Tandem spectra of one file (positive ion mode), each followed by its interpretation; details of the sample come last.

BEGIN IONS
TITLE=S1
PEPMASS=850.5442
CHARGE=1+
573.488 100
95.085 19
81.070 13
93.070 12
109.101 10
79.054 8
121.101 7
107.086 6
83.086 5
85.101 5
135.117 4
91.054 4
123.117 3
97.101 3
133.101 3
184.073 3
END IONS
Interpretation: Lipid: PI 34:3 (C43H77O13P, [M+NH4]+). tR 329 s.
Peaks: 79.054: C6H7+; 81.070: C6H9+; 83.086: C6H11+; 85.101: C6H13+; 93.070: C7H9+; 95.085: C7H11+; 107.086: C8H11+; 109.101: C8H13+; 121.101: C9H13+; 135.117: C10H15+; 573.488: C37H65O4+

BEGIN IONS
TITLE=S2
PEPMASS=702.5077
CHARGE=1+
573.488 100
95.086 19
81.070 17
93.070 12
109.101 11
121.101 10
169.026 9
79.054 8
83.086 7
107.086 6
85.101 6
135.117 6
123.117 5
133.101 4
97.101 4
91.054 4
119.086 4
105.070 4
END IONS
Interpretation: Composition C38H73NO8P+; not identified further. Class: Glycerophospholipids. Confidence 0.99. tR 313 s.
Peaks: 79.054: C6H7+; 81.070: C6H9+; 83.086: C6H11+; 85.101: C6H13+; 93.070: C7H9+; 95.086: C7H11+; 107.086: C8H11+; 109.101: C8H13+; 121.101: C9H13+; 123.117: C9H15+; 133.101: C10H13+; 135.117: C10H15+; 169.026: C4H10O5P+; 573.488: C37H65O4+ (CH8NO4P lost)

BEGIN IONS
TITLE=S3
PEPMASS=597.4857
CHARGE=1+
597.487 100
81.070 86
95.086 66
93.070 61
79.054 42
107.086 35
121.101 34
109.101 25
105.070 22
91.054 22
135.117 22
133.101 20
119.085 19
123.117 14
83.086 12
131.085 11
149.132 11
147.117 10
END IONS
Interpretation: Composition C39H65O4+; not identified further. Class: Glycerolipids. Confidence 1.00. tR 314 s.
Peaks: 79.054: C6H7+; 81.070: C6H9+; 83.086: C6H11+; 91.054: C7H7+; 93.070: C7H9+; 95.086: C7H11+; 105.070: C8H9+; 107.086: C8H11+; 109.101: C8H13+; 119.085: C9H11+; 121.101: C9H13+; 123.117: C9H15+; 131.085: C10H11+; 133.101: C10H13+; 135.117: C10H15+; 147.117: C11H15+; 149.132: C11H17+; 597.487: C39H65O4+ (precursor)

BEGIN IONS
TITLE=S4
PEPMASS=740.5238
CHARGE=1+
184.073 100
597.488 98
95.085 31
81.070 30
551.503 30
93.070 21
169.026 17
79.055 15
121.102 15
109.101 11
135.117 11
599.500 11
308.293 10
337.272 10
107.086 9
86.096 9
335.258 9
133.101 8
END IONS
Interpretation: Composition C41H75NO8P+; not identified further. Class: Glycerophospholipids. Confidence 0.99. tR 328 s.
Peaks: 79.055: C6H7+; 81.070: C6H9+; 86.096: C5H12N+; 93.070: C7H9+; 95.085: C7H11+; 107.086: C8H11+; 109.101: C8H13+; 121.102: C9H13+; 133.101: C10H13+; 135.117: C10H15+; 169.026: C4H10O5P+; 184.073: C5H15NO4P+; 335.258: C21H35O3+; 337.272: C21H37O3+; 551.503: C35H67O4+ (C6H8NO4P lost)

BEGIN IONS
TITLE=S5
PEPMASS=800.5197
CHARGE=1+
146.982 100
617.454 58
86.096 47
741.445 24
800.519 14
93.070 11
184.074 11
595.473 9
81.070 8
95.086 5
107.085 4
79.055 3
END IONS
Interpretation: C44H76NNaO8P+; most likely C44H76NO8P as [M+Na]+. No structure assigned. Class: Glycerophospholipids. Confidence 0.95. tR 312 s.
Peaks: 81.070: C6H9+; 86.096: C5H12N+; 93.070: C7H9+; 95.086: C7H11+; 146.982: C2H5NaO4P+; 741.445: C41H67NaO8P+ (C3H9N lost); 800.519: C44H76NNaO8P+ (precursor)

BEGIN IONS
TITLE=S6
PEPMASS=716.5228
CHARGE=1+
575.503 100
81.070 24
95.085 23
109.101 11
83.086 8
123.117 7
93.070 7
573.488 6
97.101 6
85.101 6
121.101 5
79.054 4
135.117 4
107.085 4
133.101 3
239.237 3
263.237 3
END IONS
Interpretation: PE 34:2, C39H74NO8P, [M+H]+; phosphatidylethanolamine by its class-specific fragments. tR 316 s.
Peaks: 79.054: C6H7+; 81.070: C6H9+; 83.086: C6H11+; 85.101: C6H13+; 93.070: C7H9+; 95.085: C7H11+; 97.101: C7H13+; 107.085: C8H11+; 109.101: C8H13+; 121.101: C9H13+; 123.117: C9H15+; 135.117: C10H15+; 573.488: C37H65O4+ (C2H10NO4P lost); 575.503: C37H67O4+ (C2H8NO4P lost)

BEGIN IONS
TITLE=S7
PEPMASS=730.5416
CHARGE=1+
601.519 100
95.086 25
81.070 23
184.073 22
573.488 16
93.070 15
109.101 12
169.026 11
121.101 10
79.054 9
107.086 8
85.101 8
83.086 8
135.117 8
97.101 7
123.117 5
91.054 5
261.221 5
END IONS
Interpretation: C40H77NO8P+; most likely C40H76NO8P as [M+H]+. No structure assigned. Class: Glycerophospholipids. Confidence 0.90. tR 323 s.
Peaks: 79.054: C6H7+; 81.070: C6H9+; 83.086: C6H11+; 85.101: C6H13+; 91.054: C7H7+; 93.070: C7H9+; 95.086: C7H11+; 97.101: C7H13+; 107.086: C8H11+; 109.101: C8H13+; 121.101: C9H13+; 123.117: C9H15+; 135.117: C10H15+; 169.026: C4H10O5P+; 184.073: C5H15NO4P+; 261.221: C18H29O+; 573.488: C37H65O4+ (C3H12NO4P lost); 601.519: C39H69O4+ (CH8NO4P lost)
Structure candidates for C40H73O8P [M+NH4]+, most likely first: CCC=CCC=CCC=CCCCCCCCC(=O)OC(COC(=O)CCCCCCCCCCCCCCCCC)COP(=O)(O)OC: 19%; other: 81%

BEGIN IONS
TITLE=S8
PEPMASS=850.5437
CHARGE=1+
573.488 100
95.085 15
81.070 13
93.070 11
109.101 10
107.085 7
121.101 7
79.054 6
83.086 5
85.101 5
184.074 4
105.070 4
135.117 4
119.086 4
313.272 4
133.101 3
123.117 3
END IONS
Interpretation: Fragments are those of a phosphatidylinositol. Mass fits PI 34:3, C43H77O13P, as [M+NH4]+. Sum composition; the individual chains are not resolved. tR 312 s.
Peaks: 79.054: C6H7+; 81.070: C6H9+; 83.086: C6H11+; 85.101: C6H13+; 93.070: C7H9+; 95.085: C7H11+; 107.085: C8H11+; 109.101: C8H13+; 121.101: C9H13+; 573.488: C37H65O4+

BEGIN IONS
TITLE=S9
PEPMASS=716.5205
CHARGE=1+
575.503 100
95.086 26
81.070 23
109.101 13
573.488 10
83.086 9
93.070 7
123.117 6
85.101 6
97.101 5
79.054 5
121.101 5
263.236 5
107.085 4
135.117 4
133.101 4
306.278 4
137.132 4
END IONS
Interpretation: [M+H]+ of PE 34:2, C39H74NO8P (rule-based lipid annotation). Sum composition; the individual chains are not resolved. tR 326 s.
Peaks: 79.054: C6H7+; 81.070: C6H9+; 83.086: C6H11+; 85.101: C6H13+; 93.070: C7H9+; 95.086: C7H11+; 97.101: C7H13+; 107.085: C8H11+; 109.101: C8H13+; 121.101: C9H13+; 123.117: C9H15+; 263.236: C18H31O+; 573.488: C37H65O4+ (C2H10NO4P lost); 575.503: C37H67O4+ (C2H8NO4P lost)

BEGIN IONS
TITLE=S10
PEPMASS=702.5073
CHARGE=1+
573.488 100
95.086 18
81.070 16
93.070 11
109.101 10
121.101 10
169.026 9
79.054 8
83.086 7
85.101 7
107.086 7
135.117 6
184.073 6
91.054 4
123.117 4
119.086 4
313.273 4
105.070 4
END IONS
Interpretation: Composition C38H73NO8P+; not identified further. Class: Glycerophospholipids. Confidence 0.99. tR 319 s.
Peaks: 79.054: C6H7+; 81.070: C6H9+; 83.086: C6H11+; 85.101: C6H13+; 91.054: C7H7+; 93.070: C7H9+; 95.086: C7H11+; 107.086: C8H11+; 109.101: C8H13+; 119.086: C9H11+; 121.101: C9H13+; 123.117: C9H15+; 135.117: C10H15+; 169.026: C4H10O5P+; 184.073: C5H15NO4P+; 573.488: C37H65O4+ (CH8NO4P lost)

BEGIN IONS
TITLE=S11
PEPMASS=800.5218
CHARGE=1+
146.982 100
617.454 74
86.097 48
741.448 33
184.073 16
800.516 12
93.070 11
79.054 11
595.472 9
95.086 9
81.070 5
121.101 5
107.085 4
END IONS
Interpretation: C44H76NNaO8P+; most likely C44H76NO8P as [M+Na]+. No structure assigned. Class: Glycerophospholipids. Confidence 0.95. tR 312 s.
Peaks: 79.054: C6H7+; 81.070: C6H9+; 86.097: C5H12N+; 93.070: C7H9+; 95.086: C7H11+; 121.101: C9H13+; 146.982: C2H5NaO4P+; 741.448: C41H67NaO8P+ (C3H9N lost); 800.516: C44H76NNaO8P+ (precursor)

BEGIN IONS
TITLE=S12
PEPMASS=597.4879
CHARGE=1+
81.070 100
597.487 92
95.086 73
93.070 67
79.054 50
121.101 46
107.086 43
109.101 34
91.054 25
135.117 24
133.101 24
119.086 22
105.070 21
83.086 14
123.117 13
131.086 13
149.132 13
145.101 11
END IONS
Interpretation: Composition C39H65O4+; not identified further. Class: Glycerolipids. Confidence 1.00. tR 313 s.
Peaks: 79.054: C6H7+; 81.070: C6H9+; 83.086: C6H11+; 91.054: C7H7+; 93.070: C7H9+; 95.086: C7H11+; 105.070: C8H9+; 107.086: C8H11+; 109.101: C8H13+; 119.086: C9H11+; 121.101: C9H13+; 123.117: C9H15+; 131.086: C10H11+; 133.101: C10H13+; 135.117: C10H15+; 145.101: C11H13+; 149.132: C11H17+; 597.487: C39H65O4+ (precursor)

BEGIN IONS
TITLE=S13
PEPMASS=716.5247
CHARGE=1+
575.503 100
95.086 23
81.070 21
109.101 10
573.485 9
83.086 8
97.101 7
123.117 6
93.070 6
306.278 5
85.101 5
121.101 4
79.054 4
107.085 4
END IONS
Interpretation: Lipid: PE 34:2 (C39H74NO8P, [M+H]+). Sum composition; the individual chains are not resolved. tR 329 s.
Peaks: 79.054: C6H7+; 81.070: C6H9+; 83.086: C6H11+; 85.101: C6H13+; 93.070: C7H9+; 95.086: C7H11+; 97.101: C7H13+; 107.085: C8H11+; 109.101: C8H13+; 121.101: C9H13+; 123.117: C9H15+; 306.278: C20H36NO+; 573.485: C37H65O4+ (C2H10NO4P lost); 575.503: C37H67O4+ (C2H8NO4P lost)

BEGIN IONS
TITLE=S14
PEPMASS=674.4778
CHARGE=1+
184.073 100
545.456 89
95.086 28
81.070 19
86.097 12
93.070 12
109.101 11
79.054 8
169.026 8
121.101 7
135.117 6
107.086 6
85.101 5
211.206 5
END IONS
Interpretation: Precursor ion composition C36H69NO8P+; no structure assigned. tR 322 s.
Peaks: 79.054: C6H7+; 81.070: C6H9+; 85.101: C6H13+; 86.097: C5H12N+; 93.070: C7H9+; 95.086: C7H11+; 107.086: C8H11+; 109.101: C8H13+; 121.101: C9H13+; 135.117: C10H15+; 169.026: C4H10O5P+; 184.073: C5H15NO4P+; 211.206: C14H27O+; 545.456: C35H61O4+ (CH8NO4P lost)

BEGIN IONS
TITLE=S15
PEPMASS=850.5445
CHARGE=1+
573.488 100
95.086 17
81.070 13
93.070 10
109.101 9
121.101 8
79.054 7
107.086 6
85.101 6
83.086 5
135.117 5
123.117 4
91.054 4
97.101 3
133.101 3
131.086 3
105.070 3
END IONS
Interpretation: PI 34:3, C43H77O13P, [M+NH4]+; phosphatidylinositol by its class-specific fragments. tR 324 s.
Peaks: 79.054: C6H7+; 81.070: C6H9+; 83.086: C6H11+; 85.101: C6H13+; 93.070: C7H9+; 95.086: C7H11+; 107.086: C8H11+; 109.101: C8H13+; 121.101: C9H13+; 135.117: C10H15+; 573.488: C37H65O4+

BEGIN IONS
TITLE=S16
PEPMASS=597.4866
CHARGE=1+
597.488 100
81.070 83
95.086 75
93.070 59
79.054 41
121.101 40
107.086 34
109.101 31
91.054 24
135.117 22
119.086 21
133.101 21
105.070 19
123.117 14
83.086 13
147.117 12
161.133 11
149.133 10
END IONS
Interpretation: Composition C39H65O4+; not identified further. Class: Glycerolipids. Confidence 1.00. tR 325 s.
Peaks: 79.054: C6H7+; 81.070: C6H9+; 83.086: C6H11+; 91.054: C7H7+; 93.070: C7H9+; 95.086: C7H11+; 105.070: C8H9+; 107.086: C8H11+; 109.101: C8H13+; 119.086: C9H11+; 121.101: C9H13+; 123.117: C9H15+; 133.101: C10H13+; 135.117: C10H15+; 147.117: C11H15+; 149.133: C11H17+; 161.133: C12H17+; 597.488: C39H65O4+ (precursor)

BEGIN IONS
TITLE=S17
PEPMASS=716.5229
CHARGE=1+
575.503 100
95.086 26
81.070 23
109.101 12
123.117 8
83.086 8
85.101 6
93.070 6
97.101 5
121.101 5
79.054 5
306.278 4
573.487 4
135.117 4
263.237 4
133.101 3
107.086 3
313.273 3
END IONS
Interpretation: Level 3: PE 34:2 | C39H74NO8P | [M+H]+. tR 311 s.
Peaks: 79.054: C6H7+; 81.070: C6H9+; 83.086: C6H11+; 85.101: C6H13+; 93.070: C7H9+; 95.086: C7H11+; 97.101: C7H13+; 109.101: C8H13+; 121.101: C9H13+; 123.117: C9H15+; 306.278: C20H36NO+; 573.487: C37H65O4+ (C2H10NO4P lost); 575.503: C37H67O4+ (C2H8NO4P lost)

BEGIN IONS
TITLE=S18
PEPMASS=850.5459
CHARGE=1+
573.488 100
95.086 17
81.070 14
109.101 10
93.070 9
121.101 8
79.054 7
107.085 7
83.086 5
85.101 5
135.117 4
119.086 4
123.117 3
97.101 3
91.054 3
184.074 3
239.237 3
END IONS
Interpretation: [M+NH4]+ of PI 34:3, C43H77O13P (rule-based lipid annotation). tR 316 s.
Peaks: 79.054: C6H7+; 81.070: C6H9+; 83.086: C6H11+; 85.101: C6H13+; 93.070: C7H9+; 95.086: C7H11+; 107.085: C8H11+; 109.101: C8H13+; 121.101: C9H13+; 135.117: C10H15+; 573.488: C37H65O4+

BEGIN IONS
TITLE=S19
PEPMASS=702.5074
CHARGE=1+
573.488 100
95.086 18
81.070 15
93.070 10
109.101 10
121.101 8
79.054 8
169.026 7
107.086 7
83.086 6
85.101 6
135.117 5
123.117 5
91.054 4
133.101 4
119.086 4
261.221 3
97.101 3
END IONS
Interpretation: Composition C38H73NO8P+; not identified further. Class: Glycerophospholipids. Confidence 0.99. tR 325 s.
Peaks: 79.054: C6H7+; 81.070: C6H9+; 83.086: C6H11+; 85.101: C6H13+; 93.070: C7H9+; 95.086: C7H11+; 107.086: C8H11+; 109.101: C8H13+; 121.101: C9H13+; 123.117: C9H15+; 135.117: C10H15+; 169.026: C4H10O5P+; 573.488: C37H65O4+ (CH8NO4P lost)

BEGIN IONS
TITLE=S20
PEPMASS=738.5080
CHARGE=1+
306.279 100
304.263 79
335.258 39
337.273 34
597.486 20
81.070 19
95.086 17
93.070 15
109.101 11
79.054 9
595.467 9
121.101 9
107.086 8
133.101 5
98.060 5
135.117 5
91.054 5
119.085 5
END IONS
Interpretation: C41H73NO8P+; most likely C41H72NO8P as [M+H]+. No structure assigned. Class: Glycerophospholipids. Confidence 0.97. tR 321 s.
Peaks: 79.054: C6H7+; 81.070: C6H9+; 91.054: C7H7+; 93.070: C7H9+; 95.086: C7H11+; 98.060: C5H8NO+; 107.086: C8H11+; 109.101: C8H13+; 119.085: C9H11+; 121.101: C9H13+; 133.101: C10H13+; 135.117: C10H15+; 304.263: C20H34NO+; 306.279: C20H36NO+; 335.258: C21H35O3+; 337.273: C21H37O3+
Structure candidates for C41H72NO8P [M+H]+, most likely first: CCC=CCC=CCC=CCCCCCCCC(=O)OCC(O)COP(=O)(O)OCCNC(=O)CCCCCCCC=CCC=CCCCCC: 30%; other: 70%

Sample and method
Sample origin: Cucumis melo and Bacillus subtilis
Acquired on: Q Exactive
Preparation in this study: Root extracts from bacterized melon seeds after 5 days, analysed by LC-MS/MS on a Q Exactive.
Strain: FZB42
Setting: root position: extremo
Time: 5 days
Material: seed root
Dataset: Bacterized roots 3
Keywords: bacterial interactions
Accession: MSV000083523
